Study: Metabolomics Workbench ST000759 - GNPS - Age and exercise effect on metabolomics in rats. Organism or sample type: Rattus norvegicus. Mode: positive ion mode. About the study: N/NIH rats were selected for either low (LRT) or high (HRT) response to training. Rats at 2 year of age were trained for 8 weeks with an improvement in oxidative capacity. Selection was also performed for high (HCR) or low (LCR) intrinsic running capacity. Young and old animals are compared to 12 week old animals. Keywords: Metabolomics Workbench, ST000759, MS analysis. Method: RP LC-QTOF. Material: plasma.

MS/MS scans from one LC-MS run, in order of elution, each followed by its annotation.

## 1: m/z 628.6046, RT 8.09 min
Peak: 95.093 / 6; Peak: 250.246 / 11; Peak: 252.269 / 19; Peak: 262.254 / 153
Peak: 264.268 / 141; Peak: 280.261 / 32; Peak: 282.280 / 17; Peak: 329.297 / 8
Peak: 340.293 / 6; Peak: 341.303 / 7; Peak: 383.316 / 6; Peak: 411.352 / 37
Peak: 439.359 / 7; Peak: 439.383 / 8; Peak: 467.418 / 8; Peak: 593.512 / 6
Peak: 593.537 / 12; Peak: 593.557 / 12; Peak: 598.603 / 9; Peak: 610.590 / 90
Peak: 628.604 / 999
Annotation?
Ion formula C42H78NO2+; adduct and structure open. Confidence 0.99.
Assigned peaks: 252.269 = C17H34N+; 262.254 = C18H32N+; 264.268 = C18H34N+; 282.280 = C18H36NO+; 610.590 = C42H76NO+ (loss of H2O); 628.604 = precursor

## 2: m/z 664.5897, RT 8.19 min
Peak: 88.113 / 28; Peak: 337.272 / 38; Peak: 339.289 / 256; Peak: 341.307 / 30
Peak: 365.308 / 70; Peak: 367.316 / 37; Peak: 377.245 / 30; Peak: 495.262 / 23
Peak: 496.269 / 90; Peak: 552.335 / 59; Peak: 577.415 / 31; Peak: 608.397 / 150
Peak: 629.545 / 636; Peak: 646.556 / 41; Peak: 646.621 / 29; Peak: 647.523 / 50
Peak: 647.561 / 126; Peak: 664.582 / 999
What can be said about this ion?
Head-group and chain ions give diacylglycerol: DG 18:1_20:2, C41H74O5, [M+NH4]+.
Assigned peaks: 88.113 = C5H14N+; 337.272 = C21H37O3+; 339.289 = C21H39O3+; 647.561 = C41H75O5+ (loss of NH3); 664.582 = precursor

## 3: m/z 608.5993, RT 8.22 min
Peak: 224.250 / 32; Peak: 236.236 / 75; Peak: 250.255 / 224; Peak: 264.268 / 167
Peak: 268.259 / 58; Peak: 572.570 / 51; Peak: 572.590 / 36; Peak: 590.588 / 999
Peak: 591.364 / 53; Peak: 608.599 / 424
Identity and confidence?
Likely formula C39H77NO3 ([M+H]+, ion C39H78NO3+). Confidence 0.99.
Assigned peaks: 236.236 = C16H30N+; 264.268 = C18H34N+; 590.588 = C39H76NO2+ (loss of H2O); 608.599 = precursor

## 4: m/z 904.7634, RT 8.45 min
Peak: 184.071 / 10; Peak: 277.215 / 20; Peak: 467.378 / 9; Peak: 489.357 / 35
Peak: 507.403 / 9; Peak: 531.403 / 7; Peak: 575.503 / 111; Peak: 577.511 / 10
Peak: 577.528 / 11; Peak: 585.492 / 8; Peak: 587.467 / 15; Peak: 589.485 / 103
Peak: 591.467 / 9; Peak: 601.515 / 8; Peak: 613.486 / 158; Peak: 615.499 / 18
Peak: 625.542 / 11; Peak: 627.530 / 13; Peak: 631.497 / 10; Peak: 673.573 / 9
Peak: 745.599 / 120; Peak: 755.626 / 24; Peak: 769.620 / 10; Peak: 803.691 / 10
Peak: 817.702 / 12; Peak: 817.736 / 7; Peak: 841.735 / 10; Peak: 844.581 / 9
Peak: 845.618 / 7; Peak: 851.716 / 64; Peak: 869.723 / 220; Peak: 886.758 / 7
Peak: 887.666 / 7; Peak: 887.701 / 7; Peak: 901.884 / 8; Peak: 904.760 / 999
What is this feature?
Likely formula C55H98O8 ([M+NH4]+, ion C55H102NO8+). Class: Glycerolipids. Confidence 0.96.
Assigned peaks: 277.215 = C18H29O2+; 489.357 = C30H49O5+; 575.503 = C37H67O4+; 587.467 = C37H63O5+; 589.485 = C37H65O5+; 615.499 = C39H67O5+; 625.542 = C38H73O6+; 631.497 = C39H67O6+; 673.573 = C43H77O5+; 745.599 = C46H81O7+ (loss of C9H21NO); 803.691 = C54H91O4+ (loss of CH11NO4); 851.716 = C55H95O6+ (loss of 2 H2O + NH3); 869.723 = C55H97O7+ (loss of H2O + NH3); 904.760 = precursor

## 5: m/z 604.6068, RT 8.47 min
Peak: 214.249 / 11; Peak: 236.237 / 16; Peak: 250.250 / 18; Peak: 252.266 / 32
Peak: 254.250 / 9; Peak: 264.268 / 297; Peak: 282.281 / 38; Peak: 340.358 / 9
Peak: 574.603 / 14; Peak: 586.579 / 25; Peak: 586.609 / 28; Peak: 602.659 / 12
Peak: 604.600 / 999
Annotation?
Ion formula C40H78NO2+; adduct and structure open. Confidence 1.00.
Assigned peaks: 236.237 = C16H30N+; 264.268 = C18H34N+; 282.281 = C18H36NO+; 604.600 = precursor

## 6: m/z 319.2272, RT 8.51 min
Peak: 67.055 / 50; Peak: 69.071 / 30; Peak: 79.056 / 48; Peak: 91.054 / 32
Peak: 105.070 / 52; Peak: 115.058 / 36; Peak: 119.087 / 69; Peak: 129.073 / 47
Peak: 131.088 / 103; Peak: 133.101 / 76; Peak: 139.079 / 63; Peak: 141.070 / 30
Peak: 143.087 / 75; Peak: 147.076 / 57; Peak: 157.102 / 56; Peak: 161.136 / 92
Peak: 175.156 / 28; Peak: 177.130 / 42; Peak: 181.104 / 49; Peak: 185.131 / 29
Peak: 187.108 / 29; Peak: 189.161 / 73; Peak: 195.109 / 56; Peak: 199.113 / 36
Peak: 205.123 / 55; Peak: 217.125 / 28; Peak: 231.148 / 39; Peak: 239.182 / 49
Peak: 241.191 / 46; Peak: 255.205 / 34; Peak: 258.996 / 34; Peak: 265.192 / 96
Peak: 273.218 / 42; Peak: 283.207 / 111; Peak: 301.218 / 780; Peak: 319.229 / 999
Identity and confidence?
Ion formula C20H31O3+; adduct and structure open. Confidence 1.00.
Assigned peaks: 67.055 = C5H7+; 91.054 = C7H7+; 105.070 = C8H9+; 119.087 = C9H11+; 133.101 = C10H13+ (loss of C10H18O3); 143.087 = C11H11+ (loss of C9H20O3); 157.102 = C12H13+ (loss of C8H18O3); 205.123 = C13H17O2+ (loss of C7H14O); 283.207 = C20H27O+ (loss of 2 H2O); 301.218 = C20H29O2+ (loss of H2O); 319.229 = precursor

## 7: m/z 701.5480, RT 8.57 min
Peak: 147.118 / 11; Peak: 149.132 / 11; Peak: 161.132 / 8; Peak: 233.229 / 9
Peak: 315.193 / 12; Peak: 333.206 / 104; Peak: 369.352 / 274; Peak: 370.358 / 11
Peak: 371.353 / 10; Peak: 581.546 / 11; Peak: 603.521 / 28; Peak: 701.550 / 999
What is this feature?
Ion formula C47H73O4+; adduct and structure open. Confidence 0.91.
Assigned peaks: 147.118 = C11H15+; 333.206 = C20H29O4+; 369.352 = C27H45+; 701.550 = precursor

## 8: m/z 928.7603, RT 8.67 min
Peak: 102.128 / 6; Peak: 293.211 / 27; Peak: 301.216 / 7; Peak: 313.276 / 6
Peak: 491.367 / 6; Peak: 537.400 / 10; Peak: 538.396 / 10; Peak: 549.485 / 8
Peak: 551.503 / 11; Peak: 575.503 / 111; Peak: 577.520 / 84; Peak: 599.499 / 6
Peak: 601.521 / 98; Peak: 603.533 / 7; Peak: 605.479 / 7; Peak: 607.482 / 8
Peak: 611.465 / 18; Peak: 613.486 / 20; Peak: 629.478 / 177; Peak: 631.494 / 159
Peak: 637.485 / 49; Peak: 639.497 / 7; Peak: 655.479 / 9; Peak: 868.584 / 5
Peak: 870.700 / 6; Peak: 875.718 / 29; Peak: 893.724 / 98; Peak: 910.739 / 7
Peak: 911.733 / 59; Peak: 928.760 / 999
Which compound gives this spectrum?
Likely formula C57H98O8 ([M+NH4]+, ion C57H102NO8+). Confidence 0.92.
Assigned peaks: 293.211 = C18H29O3+; 301.216 = C20H29O2+; 549.485 = C35H65O4+; 551.503 = C35H67O4+; 575.503 = C37H67O4+; 577.520 = C37H69O4+; 601.521 = C39H69O4+; 611.465 = C39H63O5+; 613.486 = C39H65O5+; 629.478 = C39H65O6+; 631.494 = C39H67O6+; 875.718 = C57H95O6+ (loss of 2 H2O + NH3); 893.724 = C57H97O7+ (loss of H2O + NH3); 911.733 = C57H99O8+ (loss of NH3); 928.760 = precursor

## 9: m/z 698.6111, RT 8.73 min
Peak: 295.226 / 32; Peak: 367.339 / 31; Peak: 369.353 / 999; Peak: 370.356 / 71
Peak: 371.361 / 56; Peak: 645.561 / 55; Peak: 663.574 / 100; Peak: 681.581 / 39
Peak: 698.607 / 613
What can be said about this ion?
Likely formula C45H76O4 ([M+NH4]+, ion C45H80NO4+). Confidence 0.93.
Assigned peaks: 369.353 = C27H45+; 645.561 = C45H73O2+ (loss of 2 H2O + NH3); 663.574 = C45H75O3+ (loss of H2O + NH3); 698.607 = precursor

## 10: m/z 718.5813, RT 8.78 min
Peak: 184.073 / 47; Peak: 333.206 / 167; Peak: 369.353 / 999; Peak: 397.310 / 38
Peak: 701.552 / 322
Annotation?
Likely formula C47H72O4 ([M+NH4]+, ion C47H76NO4+). Class: Steroids and steroid derivatives. Confidence 0.95.
Possible structures for C47H72O4 [M+NH4]+ (probability): CCCCC1CCC(c2ccc(OC(=O)CCC(=O)OC3CCC4(C)C(=CCC5C4CCC4(C)C(C(C)CCCC(C)C)CCC54)C3)cc2)CC1 0.15; CC(C)CCCC(C)C1CCC2C3CC=C4CC(OC(=O)CCCC=CCC5C=CC(=O)C5=CC=CCCCCCO)CCC4(C)C3CCC12C (in silico) 0.05; not listed 0.80
Assigned peaks: 333.206 = C20H29O4+; 369.353 = C27H45+; 701.552 = C47H73O4+ (loss of NH3)

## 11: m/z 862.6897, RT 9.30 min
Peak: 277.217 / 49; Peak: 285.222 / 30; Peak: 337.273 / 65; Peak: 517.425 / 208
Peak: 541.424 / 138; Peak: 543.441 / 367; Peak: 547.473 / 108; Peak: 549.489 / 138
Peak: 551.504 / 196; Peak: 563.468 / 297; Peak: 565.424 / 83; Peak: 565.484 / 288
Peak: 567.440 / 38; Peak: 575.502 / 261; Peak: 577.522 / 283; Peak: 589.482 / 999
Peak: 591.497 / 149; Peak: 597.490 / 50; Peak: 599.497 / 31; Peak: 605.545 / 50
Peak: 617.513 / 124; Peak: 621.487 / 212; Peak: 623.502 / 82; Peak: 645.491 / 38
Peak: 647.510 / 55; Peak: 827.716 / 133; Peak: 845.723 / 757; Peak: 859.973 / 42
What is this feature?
triacylglycerol; TG 52:9; C55H88O6; [M+NH4]+.
Assigned peaks: 277.217 = C18H29O2+; 337.273 = C21H37O3+; 517.425 = C33H57O4+; 541.424 = C35H57O4+; 543.441 = C35H59O4+; 547.473 = C35H63O4+; 549.489 = C35H65O4+; 551.504 = C35H67O4+; 563.468 = C35H63O5+; 565.424 = C37H57O4+; 565.484 = C35H65O5+; 575.502 = C37H67O4+; 577.522 = C37H69O4+; 589.482 = C37H65O5+; 591.497 = C37H67O5+; 597.490 = C39H65O4+; 617.513 = C39H69O5+; 621.487 = C41H65O4+; 623.502 = C41H67O4+

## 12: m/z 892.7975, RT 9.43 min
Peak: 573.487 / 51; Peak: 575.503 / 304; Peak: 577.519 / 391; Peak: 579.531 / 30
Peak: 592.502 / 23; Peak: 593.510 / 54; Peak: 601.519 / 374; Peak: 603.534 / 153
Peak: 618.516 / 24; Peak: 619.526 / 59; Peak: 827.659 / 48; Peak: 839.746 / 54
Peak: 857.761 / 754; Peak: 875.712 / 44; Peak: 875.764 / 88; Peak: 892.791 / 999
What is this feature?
Likely formula C55H102O7 ([M+NH4]+, ion C55H106NO7+). Confidence 0.98.
Assigned peaks: 575.503 = C37H67O4+; 577.519 = C37H69O4+; 593.510 = C37H69O5+; 603.534 = C39H71O4+; 619.526 = C39H71O5+; 839.746 = C55H99O5+ (loss of 2 H2O + NH3); 857.761 = C55H101O6+ (loss of H2O + NH3); 875.764 = C55H103O7+ (loss of NH3); 892.791 = precursor

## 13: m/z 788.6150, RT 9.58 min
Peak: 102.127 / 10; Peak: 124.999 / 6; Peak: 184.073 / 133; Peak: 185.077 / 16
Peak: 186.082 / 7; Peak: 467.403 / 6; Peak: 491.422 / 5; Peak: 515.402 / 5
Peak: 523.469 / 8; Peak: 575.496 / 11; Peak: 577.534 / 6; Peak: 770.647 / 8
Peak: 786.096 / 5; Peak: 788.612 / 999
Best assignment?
phosphatidylcholine; PC 36:1; C44H86NO8P; [M+H]+.
Assigned peaks: 102.127 = C6H16N+; 124.999 = C2H6O4P+; 184.073 = C5H15NO4P+; 523.469 = C33H63O4+; 788.612 = precursor

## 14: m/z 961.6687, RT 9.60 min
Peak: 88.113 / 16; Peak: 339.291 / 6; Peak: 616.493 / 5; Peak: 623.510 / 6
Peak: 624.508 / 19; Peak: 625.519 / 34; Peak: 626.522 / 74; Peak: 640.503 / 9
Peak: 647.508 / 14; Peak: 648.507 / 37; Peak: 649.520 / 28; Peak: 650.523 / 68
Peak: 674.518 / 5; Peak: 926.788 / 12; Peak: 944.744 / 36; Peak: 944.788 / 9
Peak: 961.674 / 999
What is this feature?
Ion formula probably C61H94KO6+.
Assigned peaks: 339.291 = C21H39O3+; 647.508 = C43H67O4+; 961.674 = precursor

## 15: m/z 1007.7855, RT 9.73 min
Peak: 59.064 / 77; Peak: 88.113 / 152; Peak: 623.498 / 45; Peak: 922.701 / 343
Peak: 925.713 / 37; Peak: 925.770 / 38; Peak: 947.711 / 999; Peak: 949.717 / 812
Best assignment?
Ion formula C65H103N2O6+; adduct and structure open. Another ion of the same compound would help confirm this. Confidence 0.96.
Assigned peaks: 88.113 = C5H14N+; 922.701 = C64H92NO3+ (loss of CH11NO3); 947.711 = C63H95O6+ (loss of C2H8N2)

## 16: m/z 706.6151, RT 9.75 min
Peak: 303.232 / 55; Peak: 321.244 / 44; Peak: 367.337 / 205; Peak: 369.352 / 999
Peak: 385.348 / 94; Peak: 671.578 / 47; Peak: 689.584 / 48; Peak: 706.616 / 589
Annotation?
Lipid CE 20:4;O (C47H76O3, [M+NH4]+); chains and positions are not fixed. Confidence 0.98.
Assigned peaks: 303.232 = C20H31O2+; 321.244 = C20H33O3+; 367.337 = C27H43+; 369.352 = C27H45+; 385.348 = C27H45O+; 671.578 = C47H75O2+ (loss of H2O + NH3); 689.584 = C47H77O3+ (loss of NH3); 706.616 = precursor

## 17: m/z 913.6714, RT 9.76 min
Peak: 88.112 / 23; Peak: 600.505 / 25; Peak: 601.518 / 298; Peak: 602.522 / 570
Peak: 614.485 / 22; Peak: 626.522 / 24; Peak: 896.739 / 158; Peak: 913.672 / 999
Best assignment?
Ion formula probably C57H94KO6+.
Assigned peaks: 601.518 = C39H69O4+; 913.672 = precursor

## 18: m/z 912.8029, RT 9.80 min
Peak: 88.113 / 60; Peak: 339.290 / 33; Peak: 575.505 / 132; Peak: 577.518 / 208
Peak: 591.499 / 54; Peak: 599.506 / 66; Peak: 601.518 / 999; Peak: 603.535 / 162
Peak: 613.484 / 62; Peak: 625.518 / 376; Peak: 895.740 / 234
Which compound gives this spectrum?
triacylglycerol; TG 55:5; C58H102O6; [M+NH4]+.
Assigned peaks: 88.113 = C5H14N+; 575.505 = C37H67O4+; 577.518 = C37H69O4+; 591.499 = C37H67O5+; 599.506 = C39H67O4+; 601.518 = C39H69O4+; 603.535 = C39H71O4+; 613.484 = C39H65O5+; 625.518 = C41H69O4+
